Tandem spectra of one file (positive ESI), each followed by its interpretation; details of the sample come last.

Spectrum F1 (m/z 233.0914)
96.0826,2.7  100.0768,4.9  115.0585,5.0  120.0450,3.4  130.0658,20.6[C9H8N+]  131.0645,3.0  132.0467,4.0  140.0647,2.9  146.0615,4.5[C9H8NO+ (C3H5NO2 lost)]  158.0604,63.1[C10H8NO+ (C2H5NO2 lost)]  159.0618,10.0  159.0912,5.0[C10H11N2+ (C2H2O3 lost)]  160.0758,2.9  169.0803,2.5  170.0426,2.4  170.0667,5.8  187.0867,100.0[C11H11N2O+ (CH2O2 lost)]  188.0869,18.0
Assignment: Likely formula C12H12N2O3 ([M+H]+, ion C12H13N2O3+). Eluted at 0.6 min.
Ranked candidates for C12H12N2O3 [M+H]+: 2-oxospiro[1H-indole-3,4'-pyrrolidine]-2'-carboxylic acid, O=C(O)C1CC2(CN1)C(=O)Nc1ccccc12 46%; O=C(O)C1CCC2Nc3ccccc3C(=O)N21 23%; none of these 31%

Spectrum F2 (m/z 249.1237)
117.0527,8.0[C5H9O3+]  118.0622,14.0  130.0538,8.1  144.0791,10.7[C10H10N+]  146.0390,12.6  146.0601,51.2[C9H8NO+]  157.0722,10.1  158.0570,8.4  158.0912,14.4  168.0783,17.7  174.0571,15.0  180.0670,11.3  185.1083,100.0[C12H13N2+ (CH2O2 + H2O lost)]  186.1120,15.3  187.1046,9.2  203.1169,17.7[C12H15N2O+ (CH2O2 lost)]  231.1120,28.4[C13H15N2O2+ (H2O lost)]  249.1238,45.6[precursor]
Assignment: Likely formula C13H16N2O3 ([M+H]+, ion C13H17N2O3+). Eluted at 0.8 min.

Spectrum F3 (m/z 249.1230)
130.0616,7.8  144.0851,3.9  146.0615,21.3[C9H8NO+]  157.0755,5.4[C10H9N2+ (C3H8O3 lost)]  158.0963,12.7[C11H12N+ (C2H5NO3 lost)]  168.0778,14.3  170.0980,3.6  174.0454,3.6  185.1066,100.0[C12H13N2+ (CH2O2 + H2O lost)]  186.1128,8.8  187.1203,6.1  190.0711,5.0  203.1159,6.5[C12H15N2O+ (CH2O2 lost)]  204.1015,4.9[C12H14NO2+ (CH3NO lost)]  231.1144,24.1[C13H15N2O2+ (H2O lost)]  232.1153,5.5  247.1396,3.6  249.1225,50.8[precursor]
Assignment: Ion formula probably C13H17N2O3+. Eluted at 1.0 min.

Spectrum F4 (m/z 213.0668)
140.0188,1.4  140.0486,11.5[C10H6N+ (C2H3NO2 lost)]  141.0491,1.1  167.0575,13.0  168.0658,3.4  185.0703,100.0[C11H9N2O+ (CO lost)]  186.0346,1.2  186.0726,14.0  187.0761,1.5  195.0569,2.6  213.0665,7.8[precursor]
Assignment: Likely formula C12H8N2O2 ([M+H]+, ion C12H9N2O2+). Eluted at 2.5 min.
Ranked candidates for C12H8N2O2 [M+H]+: 9H-pyrido[3,4-b]indole-3-carboxylic acid, O=C(O)c1cc2c(cn1)[nH]c1ccccc12 24%; 1,6-Phenazinediol, O=c1cccc2[nH]c3c(O)cccc3nc1-2 5%; none of these 71%

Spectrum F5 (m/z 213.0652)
140.0496,10.7[C10H6N+ (C2H3NO2 lost)]  141.0568,1.7  167.0596,16.4[C11H7N2+ (CH2O2 lost)]  168.0612,3.1  185.0706,100.0[C11H9N2O+ (CO lost)]  186.0750,14.5  187.0789,1.3  195.0589,1.2  213.0636,3.5[precursor]
Assignment: Likely formula C12H8N2O2 ([M+H]+, ion C12H9N2O2+). Eluted at 2.6 min.
Ranked candidates for C12H8N2O2 [M+H]+: 9H-pyrido[3,4-b]indole-3-carboxylic acid, O=C(O)c1cc2c(cn1)[nH]c1ccccc12 24%; 1,6-Phenazinediol, O=c1cccc2[nH]c3c(O)cccc3nc1-2 5%; none of these 71%

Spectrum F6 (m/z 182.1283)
96.0565,6.4[C4H6N3+ (C5H10O lost)]  108.0571,4.2  112.1117,8.1[C7H14N+ (C2H2N2O lost)]  124.0499,63.9[C5H6N3O+ (C4H10 lost)]  125.0485,6.2  126.0652,16.0[C5H8N3O+ (C4H8 lost)]  127.0605,3.6  138.0705,18.5  139.0746,100.0  140.0795,16.8  152.0832,10.4[C7H10N3O+ (C2H6 lost)]  153.0839,9.2  154.0819,5.5  154.1279,3.8  166.0912,3.5  167.1074,4.9  180.1401,3.5  182.1290,42.0[precursor]
Assignment: Likely formula C9H15N3O ([M+H]+, ion C9H16N3O+). Eluted at 2.6 min.

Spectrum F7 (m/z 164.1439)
96.0451,6.2  97.0400,6.2  106.0463,6.6  106.0692,13.3  107.0696,10.7  118.0270,5.7  120.0794,18.6[C8H10N+ (C3H8 lost)]  121.0892,100.0  122.0672,8.1  122.0960,16.3[C8H12N+ (C3H6 lost)]  134.0958,13.7[C9H12N+ (C2H6 lost)]  146.0928,5.3  148.0852,13.7  148.1116,42.5[C10H14N+ (CH4 lost)]  149.0730,5.7  149.1225,10.8  153.0709,11.7  164.1435,78.8[precursor]
Assignment: Likely formula C11H17N ([M+H]+, ion C11H18N+). Eluted at 3.0 min.
Ranked candidates for C11H17N [M+H]+: N,N-dimethyl-4-propan-2-ylaniline, CC(C)c1ccc(N(C)C)cc1 16%; CCCCc1cncc(CC)c1 (in silico) 5%; 2-butyl-3,4-dimethylpyridine, CCCCc1nccc(C)c1C 4%; none of these 75%

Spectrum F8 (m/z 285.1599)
103.0544,4.5[C8H7+]  107.0482,4.0[C7H7O+]  131.0513,3.1  137.1073,34.8[C8H13N2+]  149.1086,8.9[C9H13N2+]  183.0864,3.7  193.0992,3.0[C15H13+ (C2H8N2O2 lost)]  194.1041,6.1  197.1084,4.0[C13H13N2+ (C4H8O2 lost)]  202.1255,3.2  204.1046,2.9  211.1255,5.8  239.1518,5.5[C16H19N2+ (CH2O2 lost)]  255.1123,5.1[C15H15N2O2+ (C2H6 lost)]  256.1135,4.6  272.1184,3.0  283.1797,3.2  285.1604,100.0[precursor]
Assignment: Likely formula C17H20N2O2 ([M+H]+, ion C17H21N2O2+). Eluted at 3.1 min.
Ranked candidates for C17H20N2O2 [M+H]+: tropicamide, CCN(Cc1ccncc1)C(=O)C(CO)c1ccccc1 26%; none of these 74%

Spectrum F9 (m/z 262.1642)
95.0499,14.1[C6H7O+]  98.0253,35.1[C4H4NO2+]  113.0601,11.6[C6H9O2+]  116.0341,16.8[C4H6NO3+]  124.0764,73.8[C7H10NO+]  133.0910,10.4  135.0733,9.5  137.0468,14.4  142.0854,35.4[C7H12NO2+]  147.1065,9.7  160.0985,12.8  162.1342,12.6  184.0951,100.0[C9H14NO3+ (C3H10O2 lost)]  185.0978,13.1  202.1047,89.7[C9H16NO4+ (C3H8O lost)]  203.1049,10.1  220.1178,39.6[C9H18NO5+ (C3H6 lost)]  247.1736,12.9
Assignment: Likely formula C12H23NO5 ([M+H]+, ion C12H24NO5+). Eluted at 3.3 min.
Ranked candidates for C12H23NO5 [M+H]+: CC(C)OC(=O)CCNC(=O)C(O)C(C)(C)CO 50%; CCCOC(=O)CCNC(=O)C(O)C(C)(C)CO 20%; none of these 30%

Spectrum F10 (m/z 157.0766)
103.0557,47.9[C8H7+ (C2H2N2 lost)]  117.0598,14.8  130.0656,28.4[C9H8N+ (HCN lost)]  140.0470,5.6  157.0773,100.0[precursor]
Assignment: Likely formula C10H8N2 ([M+H]+, ion C10H9N2+). Eluted at 3.7 min.
Ranked candidates for C10H8N2 [M+H]+: 4,4'-Bipyridine, c1cc(-c2ccncc2)ccn1 30%; Indole-3-acetonitrile, N#CCc1c[nH]c2ccccc12 5%; none of these 65%

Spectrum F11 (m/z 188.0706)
103.0561,2.9  105.0586,4.2  117.0568,10.0  128.0491,13.1[C9H6N+ (C2H4O2 lost)]  129.0557,10.4  130.0621,9.0  133.0532,17.5  134.0529,3.3  144.0809,4.6[C10H10N+ (CO2 lost)]  145.0514,32.0  146.0608,4.4[C9H8NO+ (C2H2O lost)]  158.0628,4.2  160.0754,54.8[C10H10NO+ (CO lost)]  161.0464,12.2  161.0770,8.4  171.0789,6.9  186.1041,6.8  188.0707,100.0[precursor]
Assignment: Ion formula C11H10NO2+; adduct and structure open. Eluted at 3.9 min.

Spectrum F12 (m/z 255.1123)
140.0490,2.6  162.0506,1.1  166.0398,1.3  167.0604,9.1[C11H7N2+ (C4H8O2 lost)]  168.0434,1.1  168.0673,1.4  185.0710,100.0[C11H9N2O+ (C4H6O lost)]  186.0772,13.4  187.0867,1.4  194.0798,1.4  195.0549,2.6  196.0492,1.3  213.0657,28.3[C12H9N2O2+ (C3H6 lost)]  214.0699,6.0  253.1834,1.8
Assignment: Ion formula C15H15N2O2+; adduct and structure open. Eluted at 4.1 min.

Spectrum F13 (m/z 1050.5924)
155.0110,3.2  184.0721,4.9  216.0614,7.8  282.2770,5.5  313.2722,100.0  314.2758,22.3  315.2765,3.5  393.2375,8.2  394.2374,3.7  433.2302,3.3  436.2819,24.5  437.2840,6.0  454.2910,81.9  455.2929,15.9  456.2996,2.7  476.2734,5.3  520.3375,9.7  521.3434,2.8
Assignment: No confident match or formula. Eluted at 5.8 min.

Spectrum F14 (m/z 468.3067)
95.0790,1.8  98.9841,4.0[H4O4P+]  109.1017,3.0  142.0293,1.7  155.0101,3.9  173.0174,2.4  183.0774,1.7  184.0738,3.7  216.0646,1.9  253.2413,2.5  271.2613,2.0  296.2911,17.4[C19H38NO+]  297.2971,4.5  327.2869,100.0[C20H39O3+]  328.2894,21.8  329.2980,3.6  449.3745,2.5  466.3509,1.4
Assignment: LPE 17:0, C22H46NO7P, [M+H]+; lysophosphatidylethanolamine by its class-specific fragments. Branching and the place of the chain on the backbone are not determined. Eluted at 6.1 min.

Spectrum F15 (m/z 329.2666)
95.0846,37.4[C7H11+]  97.1039,19.2  107.0852,66.4[C8H11+]  109.1016,27.3[C8H13+]  111.0844,10.0  121.1014,92.8[C9H13+]  123.1158,13.8[C9H15+]  125.0914,11.1  135.1162,100.0[C10H15+]  136.1203,13.2  137.1320,22.2[C10H17+]  139.1146,13.2  143.0852,11.8[C11H11+]  149.1365,19.8  163.1504,28.1  219.2095,70.4[C16H27+]  237.2182,52.4[C16H29O+ (C3H8O3 lost)]  311.2578,25.6[C19H35O3+ (H2O lost)]
Assignment: Likely formula C19H36O4 ([M+H]+, ion C19H37O4+). Class: Glycerolipids. Eluted at 6.6 min.

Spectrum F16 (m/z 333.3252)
121.0907,1.6  122.0825,3.9  123.0921,23.1[C7H11N2+]  124.1019,1.6  135.0913,1.9[C8H11N2+]  136.0737,1.2  136.0980,3.2  149.1058,4.3[C9H13N2+]  150.0982,1.6  276.2447,1.5  276.2817,1.2  305.2904,2.1  316.3004,2.0[C22H38N+ (NH3 lost)]  318.2945,2.6  319.3137,1.2[C21H39N2+ (CH2 lost)]  331.3144,2.0  333.3242,100.0[precursor]
Assignment: Ion formula C22H41N2+; adduct and structure open. Eluted at 8.9 min.
Ranked candidates for C22H41N2 [M]+: N,N-dimethyl-1-pentadecylpyridin-1-ium-4-amine, CCCCCCCCCCCCCCC[n+]1ccc(N(C)C)cc1 30%; none of these 70%

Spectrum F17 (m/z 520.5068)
236.2370,4.5[C16H30N+]  237.2412,1.3  252.2672,11.2[C17H34N+]  253.2681,1.9  254.2464,1.1  256.2672,1.2  264.2668,100.0[C18H34N+]  265.2705,18.2  266.2779,1.6  282.2767,12.6[C18H36NO+]  283.2799,2.7
Assignment: ceramide; Cer 18:1;O2/16:0; C34H67NO3; [M+H-H2O]+. Eluted at 9.4 min.

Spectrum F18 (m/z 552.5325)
121.0995,2.6  238.2525,12.7[C16H32N+]  250.2521,98.2[C17H32N+]  251.2549,21.2  252.2643,13.0  253.2732,2.8  264.2670,100.0[C18H34N+]  265.2262,3.0  265.2731,16.7  266.2721,2.1  268.2634,17.7[C17H34NO+]  270.2634,2.1  278.2817,8.8[C19H36N+]  279.2892,2.7  282.2786,14.9[C18H36NO+]  283.2791,2.7  284.2836,3.0  550.6276,10.8
Assignment: [M+H]+ of Cer 35:1;O2, C35H69NO3 (rule-based lipid annotation). Only the total of carbons and double bonds is known. Eluted at 9.6 min.

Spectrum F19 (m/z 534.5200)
95.0762,3.7  135.1165,3.9  236.2373,7.6[C16H30N+]  238.2563,15.1  250.2508,100.0[C17H32N+]  251.2561,30.1  252.2614,10.8  264.1687,4.6  264.2648,86.8[C18H34N+]  265.2745,14.9  268.2601,14.2[C17H34NO+]  269.2594,6.7  270.2791,6.3[C17H36NO+]  282.2752,7.9[C18H36NO+]  284.2945,5.8[C18H38NO+]  516.5065,3.1  532.4016,3.0  532.4767,4.7
Assignment: Likely formula C35H69NO3 ([M+H-H2O]+, ion C35H68NO2+). Eluted at 9.6 min.

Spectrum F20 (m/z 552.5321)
236.2343,11.0[C16H30N+]  238.2511,14.3[C16H32N+]  250.2513,100.0[C17H32N+]  251.2150,6.7  251.2544,14.0  252.2626,4.1  264.2643,60.3  265.2716,11.3  268.2583,10.9  278.2816,5.7[C19H36N+]  282.2766,8.1[C18H36NO+]  298.3021,3.9  491.4172,4.1  518.4017,8.5  550.3724,7.5  550.4360,7.8  550.5779,6.8  550.6236,20.7
Assignment: [M+H]+ of Cer 35:1;O2, C35H69NO3 (rule-based lipid annotation). Eluted at 9.8 min.

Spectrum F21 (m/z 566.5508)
252.2674,9.9[C17H34N+]  253.2677,2.4  264.2673,100.0[C18H34N+]  265.2724,15.7  266.2770,1.3  282.2789,12.8[C18H36NO+]  283.2837,2.7  284.2973,1.8
Assignment: Cer 18:1;O2/18:0, C36H71NO3, [M+H]+; ceramide by its class-specific fragments. Eluted at 9.9 min.

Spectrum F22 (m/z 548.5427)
95.0897,1.9  109.1065,1.6  121.1002,2.4  135.1138,2.3  252.2048,2.2  252.2695,15.6[C17H34N+]  253.2716,3.8  264.0743,1.8  264.1970,4.6  264.2680,100.0[C18H34N+]  265.2252,2.5  265.2768,20.7  266.2754,2.7  282.2787,17.2[C18H36NO+]  283.2901,2.0
Assignment: Fragments are those of a ceramide. Mass fits Cer 18:1;O2/18:0, C36H71NO3, as [M+H-H2O]+. Double-bond positions are not determined. Eluted at 9.9 min.

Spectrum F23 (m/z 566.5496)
236.2361,3.7  237.2395,1.2  252.2670,12.2[C17H34N+]  253.2701,1.9  264.2671,100.0[C18H34N+]  265.2708,19.0  266.2729,1.7  282.2774,14.4[C18H36NO+]  283.2798,2.7  284.2975,1.7  548.5372,1.4
Assignment: Cer 18:1;O2/18:0, C36H71NO3, [M+H]+; ceramide by its class-specific fragments. Double-bond positions are not determined. Eluted at 9.9 min.

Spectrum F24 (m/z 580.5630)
95.0888,5.1  121.1050,4.5  236.2380,11.1[C16H30N+]  238.2485,10.0  250.2517,100.0[C17H32N+]  251.2574,19.5  252.2657,7.1[C17H34N+]  254.2439,4.0  264.2650,36.5[C18H34N+]  265.2696,7.5  266.2770,2.5  268.2597,16.5[C17H34NO+]  269.2677,4.3  278.2817,4.7[C19H36N+]  282.2776,9.1[C18H36NO+]  283.2744,2.6  577.5178,2.8  578.5201,4.6
Assignment: [M+H]+ of Cer 37:1;O2, C37H73NO3 (rule-based lipid annotation). Only the total of carbons and double bonds is known. Eluted at 10.3 min.

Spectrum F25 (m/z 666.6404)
252.2691,17.9[C17H34N+]  253.2685,3.5  264.2667,100.0[C18H34N+]  265.2650,21.2  266.2376,3.7  270.2615,4.4  282.2776,56.5[C18H36NO+]  283.2815,16.8  284.2910,3.4  300.2884,44.6[C18H38NO2+]  301.2867,14.9[C22H37+]  318.2996,17.8[C18H40NO3+]  319.3010,4.5  349.3412,4.8  630.6220,7.3[C42H80NO2+ (2 H2O lost)]  648.6261,43.5[C42H82NO3+ (H2O lost)]  649.6349,18.4  650.6353,5.4
Assignment: Likely formula C42H83NO4 ([M+H]+, ion C42H84NO4+). Class: Sphingolipids. Eluted at 10.9 min.

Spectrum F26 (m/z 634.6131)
238.2543,8.3[C16H32N+]  250.2514,87.9[C17H32N+]  251.2548,17.7  252.2246,1.9  252.2696,13.4[C17H34N+]  253.2748,2.6  264.2670,100.0[C18H34N+]  265.2693,20.1  266.2666,2.8  268.2594,12.6  269.2658,2.9  282.2768,16.1[C18H36NO+]  283.2816,5.6  598.5911,2.6  616.6089,2.7  631.5389,1.9  631.5833,2.9  632.5580,2.0
Assignment: Fragments are those of a ceramide. Mass fits Cer 41:2;O2, C41H79NO3, as [M+H]+. Eluted at 11.0 min.

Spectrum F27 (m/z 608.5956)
236.2285,9.1  237.2369,3.1  238.2386,5.5  238.2570,6.5  250.2516,91.4[C17H32N+]  251.2564,13.9  252.2236,2.7  252.2646,13.7  253.2686,3.3  254.2445,4.5[C16H32NO+]  264.2662,100.0[C18H34N+]  265.2694,22.7  268.2623,8.9[C17H34NO+]  269.2560,4.7  282.2784,22.2[C18H36NO+]  283.2746,7.2  572.5549,2.6  590.5685,3.0
Assignment: Level 3: Cer 39:1;O2 | C39H77NO3 | [M+H]+. Sum composition; the individual chains are not resolved. Eluted at 11.0 min.

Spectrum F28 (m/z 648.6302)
252.2664,11.5[C17H34N+]  253.2709,2.1  264.2677,100.0[C18H34N+]  265.2723,19.7  266.2696,1.9  282.2776,18.7[C18H36NO+]  283.2814,3.7  630.5990,1.6  645.5978,1.0
Assignment: [M+H]+ of Cer 18:1;O2/24:1, C42H81NO3 (rule-based lipid annotation). Eluted at 11.4 min.

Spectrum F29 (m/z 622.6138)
238.2485,1.1  250.2543,4.7[C17H32N+]  252.2671,10.6[C17H34N+]  253.2701,2.6  264.1750,1.0  264.2676,100.0[C18H34N+]  265.2716,20.5  266.2748,1.6  268.2675,1.0  282.2781,15.8[C18H36NO+]  283.2803,2.7  340.3525,2.6  477.9824,1.3  540.0074,1.4  604.6032,2.8
Assignment: Lipid: Cer 18:1;O2/22:0 (C40H79NO3, [M+H]+). Eluted at 11.5 min.

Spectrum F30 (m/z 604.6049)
250.2573,6.5  251.2337,2.5  252.2212,2.4  252.2694,13.6[C17H34N+]  264.1850,2.9  264.2692,100.0[C18H34N+]  265.2703,20.9  282.2790,12.0[C18H36NO+]  283.2764,2.4  294.2937,2.5  473.2897,2.7  587.6031,2.5  602.5168,2.3  602.5913,2.3
Assignment: [M+H-H2O]+ of Cer 18:1;O2/22:0, C40H79NO3 (rule-based lipid annotation). Double-bond positions are not determined. Eluted at 11.6 min.

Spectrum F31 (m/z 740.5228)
109.1045,5.5  135.1148,5.8[C10H15+]  239.2372,11.8[C16H31O+]  240.2422,5.1  263.2320,6.7  269.2318,5.0  306.2808,5.6[C20H36NO+]  313.2718,55.9[C19H37O3+]  314.2702,7.0[C18H36NO3+]  361.2833,5.7[C20H42O3P+]  560.5079,6.2  599.3784,6.4  599.5002,100.0[C39H67O4+]  600.4388,5.7  600.5057,45.9  601.4722,8.5  601.5156,13.7  658.6099,5.1
Assignment: [M+H]+ of PE 36:4, C41H74NO8P (rule-based lipid annotation). Eluted at 12.1 min.

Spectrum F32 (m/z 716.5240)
95.0872,4.8[C7H11+]  109.1016,3.9  123.1167,4.2[C9H15+]  174.9516,3.1  175.1504,3.2  184.0746,11.8  200.9510,4.7  226.9505,7.0  239.2336,8.1[C16H31O+]  263.2356,8.5[C18H31O+]  264.2422,3.8  306.2774,9.8[C20H36NO+]  310.9257,5.7  313.2701,3.6  337.2708,6.6[C21H37O3+]  575.4998,100.0[C37H67O4+]  576.5057,43.5  577.5074,9.6
Assignment: Ion formula C39H75NO8P+; adduct and structure open. Class: Glycerophospholipids. Eluted at 12.3 min.

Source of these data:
Source given for the study: animalia
Acquired on: maXis
Preparation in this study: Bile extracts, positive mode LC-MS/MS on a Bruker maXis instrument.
Method: positive mode LC-MS/MS, maXis
Material: bile
Project: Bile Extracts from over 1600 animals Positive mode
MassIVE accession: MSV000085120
